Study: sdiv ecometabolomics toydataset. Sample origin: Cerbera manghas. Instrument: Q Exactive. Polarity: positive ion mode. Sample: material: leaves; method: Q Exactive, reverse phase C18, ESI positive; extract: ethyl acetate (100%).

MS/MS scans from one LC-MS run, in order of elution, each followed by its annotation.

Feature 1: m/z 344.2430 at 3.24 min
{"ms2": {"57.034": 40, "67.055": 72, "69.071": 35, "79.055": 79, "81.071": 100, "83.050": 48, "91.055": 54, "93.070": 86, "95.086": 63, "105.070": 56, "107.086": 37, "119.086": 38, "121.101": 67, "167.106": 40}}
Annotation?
Likely formula C18H30O5 ([M+NH4]+, ion C18H34NO5+).
Fragment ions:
- 167.106 C10H15O2+ (C8H19NO3 lost)
- 119.086 C9H11+
- 107.086 C8H11+
- 105.070 C8H9+
- 95.086 C7H11+
- 93.070 C7H9+
- 91.055 C7H7+
- 83.050 C5H7O+
- 81.071 C6H9+
- 79.055 C6H7+
- 69.071 C5H9+
- 67.055 C5H7+
- 57.034 C3H5O+

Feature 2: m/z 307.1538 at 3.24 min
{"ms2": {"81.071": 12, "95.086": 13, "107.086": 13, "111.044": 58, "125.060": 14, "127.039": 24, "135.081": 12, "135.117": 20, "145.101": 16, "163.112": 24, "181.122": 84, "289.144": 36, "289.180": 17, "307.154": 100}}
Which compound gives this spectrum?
Likely formula C17H22O5 ([M+H]+, ion C17H23O5+).
Fragment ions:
- 307.154 precursor
- 289.144 C17H21O4+ (H2O lost)
- 181.122 C11H17O2+ (C6H6O3 lost)
- 163.112 C11H15O+ (C6H8O4 lost)
- 145.101 C11H13+ (C6H10O5 lost)
- 135.081 C9H11O+ (C8H12O4 lost)
- 127.039 C6H7O3+ (C11H16O2 lost)
- 125.060 C7H9O2+ (C10H14O3 lost)
- 111.044 C6H7O2+ (C11H16O3 lost)
- 107.086 C8H11+
- 95.086 C7H11+
- 81.071 C6H9+

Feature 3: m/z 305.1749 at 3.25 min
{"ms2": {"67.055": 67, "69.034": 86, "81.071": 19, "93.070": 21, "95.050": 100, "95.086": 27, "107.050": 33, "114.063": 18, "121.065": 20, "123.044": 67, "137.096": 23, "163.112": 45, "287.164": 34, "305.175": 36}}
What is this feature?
The ion is C18H25O4+.
Fragment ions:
- 305.175 precursor
- 287.164 C18H23O3+ (H2O lost)
- 163.112 C11H15O+ (C7H10O3 lost)
- 137.096 C9H13O+ (C9H12O3 lost)
- 123.044 C7H7O2+ (C11H18O2 lost)
- 121.065 C8H9O+ (C10H16O3 lost)
- 107.050 C7H7O+ (C11H18O3 lost)
- 95.086 C7H11+
- 95.050 C6H7O+
- 93.070 C7H9+
- 81.071 C6H9+
- 69.034 C4H5O+
- 67.055 C5H7+

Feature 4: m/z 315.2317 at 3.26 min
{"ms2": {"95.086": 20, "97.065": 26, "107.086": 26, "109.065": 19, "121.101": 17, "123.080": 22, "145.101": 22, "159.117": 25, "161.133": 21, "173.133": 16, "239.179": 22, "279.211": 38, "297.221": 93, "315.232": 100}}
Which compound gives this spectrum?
The ion is C21H31O2+. Class: Steroids and steroid derivatives.
Fragment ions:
- 315.232 precursor
- 297.221 C21H29O+ (H2O lost)
- 279.211 C21H27+ (2 H2O lost)
- 239.179 C18H23+ (C3H8O2 lost)
- 173.133 C13H17+ (C8H14O2 lost)
- 161.133 C12H17+ (C9H14O2 lost)
- 159.117 C12H15+ (C9H16O2 lost)
- 145.101 C11H13+ (C10H18O2 lost)
- 123.080 C8H11O+ (C13H20O lost)
- 109.065 C7H9O+
- 107.086 C8H11+
- 97.065 C6H9O+
- 95.086 C7H11+

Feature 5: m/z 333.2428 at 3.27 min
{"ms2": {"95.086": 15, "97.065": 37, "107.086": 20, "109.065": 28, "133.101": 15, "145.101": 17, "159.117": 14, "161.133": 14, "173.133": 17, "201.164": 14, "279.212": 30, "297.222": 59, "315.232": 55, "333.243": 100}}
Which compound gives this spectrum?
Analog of 9-acetyl-17-hydroxy-10,14-dimethyl-20-oxahexacyclo[11.9.0.0<2,10>.0<4,9>.0<14, 19>.0<19,21>]docosane (CC(=O)C12CCCCC1CC1C3CC4OC45CC(O)CCC5(C)C3CCC12C); mass difference -54.0470, -C4H6. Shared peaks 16, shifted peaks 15. So [M+H]+ of C21H32O3. The link is tentative.
Fragment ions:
- 333.243 precursor
- 315.232 C21H31O2+ (H2O lost)
- 297.222 C21H29O+ (2 H2O lost)
- 279.212 C21H27+ (3 H2O lost)
- 201.164 C15H21+ (C6H12O3 lost)
- 173.133 C13H17+ (C8H16O3 lost)
- 161.133 C12H17+ (C9H16O3 lost)
- 159.117 C12H15+ (C9H18O3 lost)
- 145.101 C11H13+ (C10H20O3 lost)
- 107.086 C8H11+
- 97.065 C6H9O+
- 95.086 C7H11+

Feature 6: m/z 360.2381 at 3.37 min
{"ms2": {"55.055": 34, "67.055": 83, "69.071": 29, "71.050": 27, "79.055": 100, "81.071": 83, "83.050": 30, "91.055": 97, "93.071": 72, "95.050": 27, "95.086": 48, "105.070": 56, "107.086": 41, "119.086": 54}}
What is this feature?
The ion is C18H34NO6+.
Fragment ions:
- 119.086 C9H11+
- 107.086 C8H11+
- 105.070 C8H9+
- 95.086 C7H11+
- 95.050 C6H7O+
- 93.071 C7H9+
- 91.055 C7H7+
- 83.050 C5H7O+
- 81.071 C6H9+
- 79.055 C6H7+
- 71.050 C4H7O+
- 69.071 C5H9+
- 67.055 C5H7+
- 55.055 C4H7+

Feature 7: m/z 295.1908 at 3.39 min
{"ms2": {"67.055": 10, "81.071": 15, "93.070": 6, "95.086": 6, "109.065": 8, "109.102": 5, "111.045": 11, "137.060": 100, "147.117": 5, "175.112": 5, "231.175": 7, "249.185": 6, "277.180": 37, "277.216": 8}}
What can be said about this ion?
Likely formula C17H26O4 ([M+H]+, ion C17H27O4+).
Fragment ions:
- 277.180 C17H25O3+ (H2O lost)
- 249.185 C16H25O2+ (CH2O2 lost)
- 231.175 C16H23O+ (CH2O2 + H2O lost)
- 175.112 C12H15O+ (C5H12O3 lost)
- 137.060 C8H9O2+ (C9H18O2 lost)
- 111.045 C6H7O2+ (C11H20O2 lost)
- 109.102 C8H13+ (C9H14O4 lost)
- 109.065 C7H9O+ (C10H18O3 lost)
- 95.086 C7H11+
- 93.070 C7H9+
- 81.071 C6H9+
- 67.055 C5H7+

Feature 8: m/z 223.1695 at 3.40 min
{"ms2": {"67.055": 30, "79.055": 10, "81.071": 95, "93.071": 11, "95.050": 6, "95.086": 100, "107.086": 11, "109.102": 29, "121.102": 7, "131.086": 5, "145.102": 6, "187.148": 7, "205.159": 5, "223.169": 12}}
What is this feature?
The ion is C14H23O2+.
Fragment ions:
- 223.169 precursor
- 205.159 C14H21O+ (H2O lost)
- 187.148 C14H19+ (2 H2O lost)
- 145.102 C11H13+ (C3H10O2 lost)
- 109.102 C8H13+ (C6H10O2 lost)
- 107.086 C8H11+ (C6H12O2 lost)
- 95.086 C7H11+ (C7H12O2 lost)
- 95.050 C6H7O+ (C8H16O lost)
- 93.071 C7H9+ (C7H14O2 lost)
- 81.071 C6H9+ (C8H14O2 lost)
- 79.055 C6H7+ (C8H16O2 lost)
- 67.055 C5H7+ (C9H16O2 lost)

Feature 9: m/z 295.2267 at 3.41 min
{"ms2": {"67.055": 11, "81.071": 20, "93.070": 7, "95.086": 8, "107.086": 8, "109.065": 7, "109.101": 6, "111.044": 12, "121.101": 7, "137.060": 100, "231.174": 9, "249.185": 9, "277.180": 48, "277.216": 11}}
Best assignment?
The ion is C18H31O3+.
Fragment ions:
- 277.216 C18H29O2+ (H2O lost)
- 249.185 C16H25O2+ (C2H6O lost)
- 231.174 C16H23O+ (C2H8O2 lost)
- 137.060 C8H9O2+ (C10H22O lost)
- 111.044 C6H7O2+ (C12H24O lost)
- 109.101 C8H13+ (C10H18O3 lost)
- 109.065 C7H9O+ (C11H22O2 lost)
- 107.086 C8H11+ (C10H20O3 lost)
- 95.086 C7H11+
- 93.070 C7H9+
- 81.071 C6H9+
- 67.055 C5H7+

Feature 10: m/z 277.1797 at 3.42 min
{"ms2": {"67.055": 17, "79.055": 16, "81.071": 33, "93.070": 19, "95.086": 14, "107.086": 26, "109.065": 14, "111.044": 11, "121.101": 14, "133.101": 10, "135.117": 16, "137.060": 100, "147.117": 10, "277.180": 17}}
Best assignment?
The ion is C17H25O3+. Possibly an in-source product of 7.
Fragment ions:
- 277.180 precursor
- 137.060 C8H9O2+ (C9H16O lost)
- 111.044 C6H7O2+ (C11H18O lost)
- 109.065 C7H9O+ (C10H16O2 lost)
- 107.086 C8H11+ (C9H14O3 lost)
- 95.086 C7H11+ (C10H14O3 lost)
- 93.070 C7H9+ (C10H16O3 lost)
- 81.071 C6H9+ (C11H16O3 lost)
- 79.055 C6H7+ (C11H18O3 lost)
- 67.055 C5H7+

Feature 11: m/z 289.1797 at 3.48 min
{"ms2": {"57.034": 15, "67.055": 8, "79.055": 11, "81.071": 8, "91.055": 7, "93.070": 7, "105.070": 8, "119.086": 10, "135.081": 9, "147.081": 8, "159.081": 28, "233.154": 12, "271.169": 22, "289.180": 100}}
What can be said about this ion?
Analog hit: FA 18:4;O | [M+H-H2O]+ | delta +13.9793 | +O -H2. (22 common, 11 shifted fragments) Ion formula C18H25O3+. The scaffold is a hypothesis.
Fragment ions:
- 289.180 precursor
- 271.169 C18H23O2+ (H2O lost)
- 233.154 C15H21O2+ (C3H4O lost)
- 159.081 C11H11O+ (C7H14O2 lost)
- 147.081 C10H11O+ (C8H14O2 lost)
- 135.081 C9H11O+ (C9H14O2 lost)
- 119.086 C9H11+ (C9H14O3 lost)
- 105.070 C8H9+ (C10H16O3 lost)
- 93.070 C7H9+ (C11H16O3 lost)
- 91.055 C7H7+ (C11H18O3 lost)
- 81.071 C6H9+
- 79.055 C6H7+
- 67.055 C5H7+
- 57.034 C3H5O+

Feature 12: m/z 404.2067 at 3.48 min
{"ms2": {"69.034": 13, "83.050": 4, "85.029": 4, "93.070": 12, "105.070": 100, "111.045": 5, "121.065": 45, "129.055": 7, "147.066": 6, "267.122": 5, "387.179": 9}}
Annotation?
Likely formula C22H26O6 ([M+NH4]+, ion C22H30NO6+).
Candidates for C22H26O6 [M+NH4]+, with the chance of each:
- Cc1ccc(C2OC3COC(c4ccc(C)cc4)OC3C(C(O)CO)O2)cc1, p=47%
- Cc1ccc(C2OCC(C(O)C(O)C3COC(c4ccc(C)cc4)O3)O2)cc1, p=9%
- Cc1ccccc1C1OC2COC(c3ccccc3C)OC2C(C(O)CO)O1, p=4%
- Cc1ccc(C2OCC(C3OC(c4ccc(C)cc4)OC3C(O)CO)O2)cc1, p=3%
- something else, p=37%
Fragment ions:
- 387.179 C22H27O6+ (NH3 lost)
- 267.122 C14H19O5+ (C8H11NO lost)
- 147.066 C6H11O4+
- 129.055 C6H9O3+
- 121.065 C8H9O+
- 111.045 C6H7O2+
- 105.070 C8H9+
- 93.070 C7H9+
- 83.050 C5H7O+
- 69.034 C4H5O+

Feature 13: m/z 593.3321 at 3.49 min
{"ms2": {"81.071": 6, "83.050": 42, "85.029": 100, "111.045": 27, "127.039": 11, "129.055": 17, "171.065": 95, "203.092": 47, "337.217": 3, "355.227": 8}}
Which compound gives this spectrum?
Likely formula C32H48O10 ([M+H]+, ion C32H49O10+). Class: Steroids and steroid derivatives.
Candidates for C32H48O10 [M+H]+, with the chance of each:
- COC1C(O)C(C)OC(OC2CCC3(C)C(CCC4C3CCC35COC6(COC(=O)C6)C3CCC45O)C2)C1OC(C)=O, p=5%
- COC1C(O)C(C)OC(OC2CCC3(C)C(CCC4C3CCC3(C)C(C5=CC(=O)OC5)C(O)CC43O)C2)C1OC(C)=O (in silico), p=5%
- something else, p=90%
Fragment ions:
- 355.227 C23H31O3+
- 203.092 C9H15O5+
- 171.065 C8H11O4+
- 129.055 C6H9O3+
- 127.039 C6H7O3+
- 111.045 C6H7O2+
- 85.029 C4H5O2+
- 83.050 C5H7O+
- 81.071 C6H9+

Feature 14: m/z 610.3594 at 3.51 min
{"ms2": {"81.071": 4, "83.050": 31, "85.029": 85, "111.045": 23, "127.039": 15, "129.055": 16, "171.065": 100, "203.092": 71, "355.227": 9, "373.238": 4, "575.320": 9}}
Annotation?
Level 3: related to the [M+NH4]+ ion of Cerberin, COC1C(O)C(C)OC(OC2CCC3(C)C(CCC4C3CCC3(C)C(C5=CC(=O)OC5)CCC43O)C2)C1OC(C)=O, with +O (+15.9949 Da). 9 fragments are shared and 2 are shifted. Ion C32H52NO10+, neutral C32H48O10. Suggests an extra oxygen (hydroxylated or oxidized form).
Fragment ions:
- 373.238 C23H33O4+
- 355.227 C23H31O3+
- 203.092 C9H15O5+
- 171.065 C8H11O4+
- 129.055 C6H9O3+
- 127.039 C6H7O3+
- 111.045 C6H7O2+
- 85.029 C4H5O2+
- 83.050 C5H7O+
- 81.071 C6H9+

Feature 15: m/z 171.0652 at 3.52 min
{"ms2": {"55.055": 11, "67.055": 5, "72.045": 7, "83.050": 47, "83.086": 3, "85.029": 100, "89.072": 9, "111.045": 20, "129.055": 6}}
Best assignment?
The ion is C8H11O4+.
Fragment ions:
- 129.055 C6H9O3+ (C2H2O lost)
- 111.045 C6H7O2+ (C2H4O2 lost)
- 85.029 C4H5O2+ (C4H6O2 lost)
- 83.050 C5H7O+ (C3H4O3 lost)
- 67.055 C5H7+ (C3H4O4 lost)
- 55.055 C4H7+ (C4H4O4 lost)

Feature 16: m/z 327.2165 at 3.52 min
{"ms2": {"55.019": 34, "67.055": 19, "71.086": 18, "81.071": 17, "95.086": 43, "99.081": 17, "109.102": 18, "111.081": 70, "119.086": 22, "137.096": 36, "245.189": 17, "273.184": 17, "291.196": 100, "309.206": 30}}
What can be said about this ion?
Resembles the [M+H-H2O]+ spectrum of FA 18:2;O3 (m/z 311.2217); the precursor differs by +O. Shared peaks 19, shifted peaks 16. That gives C18H31O5+. The link is tentative.
Fragment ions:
- 309.206 C18H29O4+ (H2O lost)
- 291.196 C18H27O3+ (2 H2O lost)
- 245.189 C17H25O+ (CH6O4 lost)
- 137.096 C9H13O+ (C9H18O4 lost)
- 119.086 C9H11+
- 111.081 C7H11O+
- 109.102 C8H13+
- 99.081 C6H11O+
- 95.086 C7H11+
- 81.071 C6H9+
- 67.055 C5H7+

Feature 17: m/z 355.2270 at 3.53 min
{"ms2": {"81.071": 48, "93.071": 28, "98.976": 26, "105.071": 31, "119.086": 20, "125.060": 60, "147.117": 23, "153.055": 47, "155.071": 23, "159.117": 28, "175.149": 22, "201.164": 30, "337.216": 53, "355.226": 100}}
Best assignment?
The ion is C23H31O3+.
Fragment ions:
- 355.226 precursor
- 337.216 C23H29O2+ (H2O lost)
- 201.164 C15H21+ (C8H10O3 lost)
- 175.149 C13H19+ (C10H12O3 lost)
- 159.117 C12H15+ (C11H16O3 lost)
- 155.071 C8H11O3+
- 153.055 C8H9O3+
- 125.060 C7H9O2+
- 119.086 C9H11+
- 105.071 C8H9+
- 93.071 C7H9+
- 81.071 C6H9+

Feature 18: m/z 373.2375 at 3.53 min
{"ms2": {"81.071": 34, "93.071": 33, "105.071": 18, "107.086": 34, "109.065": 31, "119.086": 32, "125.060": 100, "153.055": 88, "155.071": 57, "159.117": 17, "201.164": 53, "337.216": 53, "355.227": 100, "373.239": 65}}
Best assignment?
The ion is C23H33O4+.
Fragment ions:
- 373.239 precursor
- 355.227 C23H31O3+ (H2O lost)
- 337.216 C23H29O2+ (2 H2O lost)
- 201.164 C15H21+ (C8H12O4 lost)
- 159.117 C12H15+
- 155.071 C8H11O3+
- 153.055 C8H9O3+
- 125.060 C7H9O2+
- 119.086 C9H11+
- 109.065 C7H9O+
- 107.086 C8H11+
- 105.071 C8H9+
- 93.071 C7H9+
- 81.071 C6H9+

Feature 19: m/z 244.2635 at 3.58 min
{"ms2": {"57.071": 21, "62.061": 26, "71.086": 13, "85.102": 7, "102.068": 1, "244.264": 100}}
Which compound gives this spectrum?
Likely formula C15H33NO ([M+H]+, ion C15H34NO+).
Candidates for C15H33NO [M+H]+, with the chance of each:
- 2-(tridecan-2-ylamino)ethanol, CCCCCCCCCCCC(C)NCCO, p=16%
- something else, p=84%
Fragment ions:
- 244.264 precursor
- 85.102 C6H13+ (C9H21NO lost)
- 71.086 C5H11+ (C10H23NO lost)
- 62.061 C2H8NO+ (C13H26 lost)
- 57.071 C4H9+ (C11H25NO lost)

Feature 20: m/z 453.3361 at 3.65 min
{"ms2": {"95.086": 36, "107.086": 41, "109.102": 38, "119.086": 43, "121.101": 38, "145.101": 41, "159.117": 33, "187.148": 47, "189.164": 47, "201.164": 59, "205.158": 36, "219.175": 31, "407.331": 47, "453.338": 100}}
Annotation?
The ion is C30H45O3+. Class: Prenol lipids.
Fragment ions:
- 453.338 precursor
- 407.331 C29H43O+ (CH2O2 lost)
- 219.175 C15H23O+
- 205.158 C14H21O+
- 201.164 C15H21+
- 189.164 C14H21+
- 187.148 C14H19+
- 159.117 C12H15+
- 145.101 C11H13+
- 119.086 C9H11+
- 109.102 C8H13+
- 107.086 C8H11+
- 95.086 C7H11+

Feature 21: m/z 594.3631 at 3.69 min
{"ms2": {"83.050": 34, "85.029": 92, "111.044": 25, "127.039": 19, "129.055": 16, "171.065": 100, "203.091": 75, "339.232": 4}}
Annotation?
Neutral formula C32H48O9 ([M+NH4]+); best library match Cerberin, SMILES COC1C(O)C(C)OC(OC2CCC3(C)C(CCC4C3CCC3(C)C(C5=CC(=O)OC5)CCC43O)C2)C1OC(C)=O. Isomers are not excluded. Compound class: Steroids and steroid derivatives.
Fragment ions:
- 339.232 C23H31O2+
- 203.091 C9H15O5+
- 171.065 C8H11O4+
- 129.055 C6H9O3+
- 127.039 C6H7O3+
- 111.044 C6H7O2+
- 85.029 C4H5O2+
- 83.050 C5H7O+

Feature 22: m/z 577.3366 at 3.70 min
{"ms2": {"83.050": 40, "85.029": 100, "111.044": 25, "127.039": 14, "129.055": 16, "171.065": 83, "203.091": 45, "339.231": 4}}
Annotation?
Likely formula C32H48O9 ([M+H]+, ion C32H49O9+).
Candidates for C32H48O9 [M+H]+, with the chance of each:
- Cerberin, COC1C(O)C(C)OC(OC2CCC3(C)C(CCC4C3CCC3(C)C(C5=CC(=O)OC5)CCC43O)C2)C1OC(C)=O, p=26%
- COC1C(O)C(OC2CCC3(C)C(CCC4C3CCC3(C)C(C5=CC(=O)OC5)CCC43O)C2)OC(C)C1OC(C)=O, p=4%
- something else, p=70%
Fragment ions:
- 203.091 C9H15O5+
- 171.065 C8H11O4+
- 129.055 C6H9O3+
- 127.039 C6H7O3+
- 111.044 C6H7O2+
- 85.029 C4H5O2+
- 83.050 C5H7O+

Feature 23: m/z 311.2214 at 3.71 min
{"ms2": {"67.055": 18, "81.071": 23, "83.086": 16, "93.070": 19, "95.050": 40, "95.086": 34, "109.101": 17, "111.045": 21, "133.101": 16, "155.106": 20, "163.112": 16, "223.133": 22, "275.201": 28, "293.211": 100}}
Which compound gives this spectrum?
The ion is C18H31O4+.
Fragment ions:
- 293.211 C18H29O3+ (H2O lost)
- 275.201 C18H27O2+ (2 H2O lost)
- 223.133 C13H19O3+ (C5H12O lost)
- 163.112 C11H15O+ (C7H16O3 lost)
- 155.106 C9H15O2+ (C9H16O2 lost)
- 111.045 C6H7O2+
- 109.101 C8H13+
- 95.086 C7H11+
- 95.050 C6H7O+
- 93.070 C7H9+
- 83.086 C6H11+
- 81.071 C6H9+
- 67.055 C5H7+

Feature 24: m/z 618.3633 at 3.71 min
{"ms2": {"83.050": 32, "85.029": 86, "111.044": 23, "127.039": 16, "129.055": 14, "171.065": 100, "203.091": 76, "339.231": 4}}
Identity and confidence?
The ion is C34H52NO9+. Another ion of the same compound would help confirm this.
Fragment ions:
- 339.231 C23H31O2+
- 203.091 C9H15O5+
- 171.065 C8H11O4+
- 129.055 C6H9O3+
- 127.039 C6H7O3+
- 111.044 C6H7O2+
- 85.029 C4H5O2+
- 83.050 C5H7O+

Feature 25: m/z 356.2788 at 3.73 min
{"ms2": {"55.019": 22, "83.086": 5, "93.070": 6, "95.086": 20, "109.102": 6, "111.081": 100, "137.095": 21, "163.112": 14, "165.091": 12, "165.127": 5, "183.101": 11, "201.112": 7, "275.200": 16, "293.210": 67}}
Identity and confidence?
The ion is C20H38NO4+.
Fragment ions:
- 293.210 C18H29O3+ (C2H9NO lost)
- 275.200 C18H27O2+ (C2H11NO2 lost)
- 201.112 C10H17O4+ (C10H21N lost)
- 183.101 C10H15O3+ (C10H23NO lost)
- 165.127 C11H17O+ (C9H21NO3 lost)
- 165.091 C10H13O2+ (C10H25NO2 lost)
- 163.112 C11H15O+ (C9H23NO3 lost)
- 111.081 C7H11O+
- 109.102 C8H13+
- 95.086 C7H11+
- 93.070 C7H9+
- 83.086 C6H11+
- 55.019 C3H3O+

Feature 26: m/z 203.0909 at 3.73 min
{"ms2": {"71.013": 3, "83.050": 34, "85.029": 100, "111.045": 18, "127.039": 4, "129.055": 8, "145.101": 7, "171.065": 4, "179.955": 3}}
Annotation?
The ion is C9H15O5+. May be an in-source fragment.
Fragment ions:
- 129.055 C6H9O3+ (C3H6O2 lost)
- 111.045 C6H7O2+ (C3H8O3 lost)
- 85.029 C4H5O2+ (C5H10O3 lost)
- 83.050 C5H7O+ (C4H8O4 lost)

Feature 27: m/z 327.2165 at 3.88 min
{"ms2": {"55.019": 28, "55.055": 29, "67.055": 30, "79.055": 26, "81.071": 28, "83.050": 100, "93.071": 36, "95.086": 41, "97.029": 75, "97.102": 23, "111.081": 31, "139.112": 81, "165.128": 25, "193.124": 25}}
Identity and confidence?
Tentative composition C18H31O5+.
Fragment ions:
- 193.124 C12H17O2+ (C6H14O3 lost)
- 165.128 C11H17O+ (C7H14O4 lost)
- 139.112 C9H15O+ (C9H16O4 lost)
- 111.081 C7H11O+
- 97.102 C7H13+
- 97.029 C5H5O2+
- 95.086 C7H11+
- 93.071 C7H9+
- 83.050 C5H7O+
- 81.071 C6H9+
- 79.055 C6H7+
- 67.055 C5H7+
- 55.055 C4H7+
- 55.019 C3H3O+

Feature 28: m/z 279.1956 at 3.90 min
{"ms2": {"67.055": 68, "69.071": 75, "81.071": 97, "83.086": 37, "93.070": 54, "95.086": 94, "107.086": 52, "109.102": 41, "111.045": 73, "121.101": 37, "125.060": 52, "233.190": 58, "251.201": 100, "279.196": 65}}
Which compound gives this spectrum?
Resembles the [M+H-H2O]+ spectrum of FA 17:2;O (m/z 265.2162); the precursor differs by +O -H2. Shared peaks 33, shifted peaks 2. Ion formula C17H27O3+. Treat the relationship as a lead only.
Fragment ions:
- 279.196 precursor
- 111.045 C6H7O2+ (C11H20O lost)
- 109.102 C8H13+ (C9H14O3 lost)
- 107.086 C8H11+ (C9H16O3 lost)
- 95.086 C7H11+ (C10H16O3 lost)
- 93.070 C7H9+ (C10H18O3 lost)
- 83.086 C6H11+ (C11H16O3 lost)
- 81.071 C6H9+ (C11H18O3 lost)
- 69.071 C5H9+
- 67.055 C5H7+

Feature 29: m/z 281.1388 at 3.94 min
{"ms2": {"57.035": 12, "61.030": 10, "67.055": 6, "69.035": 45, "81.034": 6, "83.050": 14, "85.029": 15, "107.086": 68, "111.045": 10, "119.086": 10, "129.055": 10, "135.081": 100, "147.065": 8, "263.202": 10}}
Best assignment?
The ion is C15H21O5+.
Candidates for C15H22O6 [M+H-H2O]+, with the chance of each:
- Cc1ccc(C2OC(CO)C(O)C(C(O)CO)O2)cc1C, p=27%
- Cc1ccc(C2OCC(O)C(C(O)C(O)CO)O2)cc1C, p=9%
- Cc1ccc(C2OCC(O)C(C(O)C(O)CO)O2)c(C)c1, p=7%
- something else, p=57%
Fragment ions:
- 147.065 C6H11O4+ (C9H10O lost)
- 135.081 C9H11O+ (C6H10O4 lost)
- 129.055 C6H9O3+ (C9H12O2 lost)
- 119.086 C9H11+ (C6H10O5 lost)
- 111.045 C6H7O2+ (C9H14O3 lost)
- 107.086 C8H11+ (C7H10O5 lost)
- 85.029 C4H5O2+ (C11H16O3 lost)
- 83.050 C5H7O+ (C10H14O4 lost)
- 81.034 C5H5O+
- 69.035 C4H5O+
- 67.055 C5H7+
- 61.030 C2H5O2+
- 57.035 C3H5O+

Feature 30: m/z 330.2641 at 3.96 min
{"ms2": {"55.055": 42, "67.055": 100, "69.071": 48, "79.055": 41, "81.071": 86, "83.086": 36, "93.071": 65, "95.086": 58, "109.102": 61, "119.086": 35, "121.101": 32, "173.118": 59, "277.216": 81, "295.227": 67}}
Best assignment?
Likely formula C18H32O4 ([M+NH4]+, ion C18H36NO4+).
Fragment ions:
- 295.227 C18H31O3+ (H2O + NH3 lost)
- 277.216 C18H29O2+ (2 H2O + NH3 lost)
- 173.118 C9H17O3+ (C9H19NO lost)
- 119.086 C9H11+
- 109.102 C8H13+
- 95.086 C7H11+
- 93.071 C7H9+
- 83.086 C6H11+
- 81.071 C6H9+
- 79.055 C6H7+
- 69.071 C5H9+
- 67.055 C5H7+
- 55.055 C4H7+

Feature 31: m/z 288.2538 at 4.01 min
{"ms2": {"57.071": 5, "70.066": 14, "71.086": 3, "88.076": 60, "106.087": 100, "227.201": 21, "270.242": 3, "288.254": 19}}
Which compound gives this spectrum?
Lauryl diethanolamide, C16H33NO3, [M+H]+, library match (level 2). SMILES CCCCCCCCCCCC(=O)N(CCO)CCO The spectrum does not place double bonds or branches. (Fatty Acyls).
Fragment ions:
- 288.254 precursor
- 270.242 C16H32NO2+ (H2O lost)
- 227.201 C14H27O2+ (C2H7NO lost)
- 106.087 C4H12NO2+ (C12H22O lost)
- 88.076 C4H10NO+
- 71.086 C5H11+
- 70.066 C4H8N+
- 57.071 C4H9+

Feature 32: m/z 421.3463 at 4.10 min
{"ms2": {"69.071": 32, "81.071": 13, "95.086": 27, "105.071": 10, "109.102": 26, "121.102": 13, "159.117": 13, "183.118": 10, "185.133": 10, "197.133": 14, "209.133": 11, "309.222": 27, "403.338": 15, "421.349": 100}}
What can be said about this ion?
The ion is C30H45O+.
Fragment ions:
- 421.349 precursor
- 403.338 C30H43+ (H2O lost)
- 309.222 C22H29O+ (C8H16 lost)
- 209.133 C16H17+
- 197.133 C15H17+
- 185.133 C14H17+
- 183.118 C14H15+
- 159.117 C12H15+
- 109.102 C8H13+
- 105.071 C8H9+
- 95.086 C7H11+
- 81.071 C6H9+
- 69.071 C5H9+

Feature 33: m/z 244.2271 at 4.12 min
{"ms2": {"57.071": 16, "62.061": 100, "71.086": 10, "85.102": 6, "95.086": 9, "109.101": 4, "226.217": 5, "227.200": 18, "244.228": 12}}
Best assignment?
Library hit: N-lauroylethanolamine; C14H29NO2; [M+H]+; CCCCCCCCCCCC(=O)NCCO. Branching and double-bond position are not determined by this spectrum. Belongs to Organic nitrogen compounds > Organonitrogen compounds.
Fragment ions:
- 244.228 precursor
- 227.200 C14H27O2+ (NH3 lost)
- 226.217 C14H28NO+ (H2O lost)
- 109.101 C8H13+ (C6H17NO2 lost)
- 95.086 C7H11+ (C7H19NO2 lost)
- 71.086 C5H11+ (C9H19NO2 lost)
- 62.061 C2H8NO+ (C12H22O lost)
- 57.071 C4H9+ (C10H21NO2 lost)
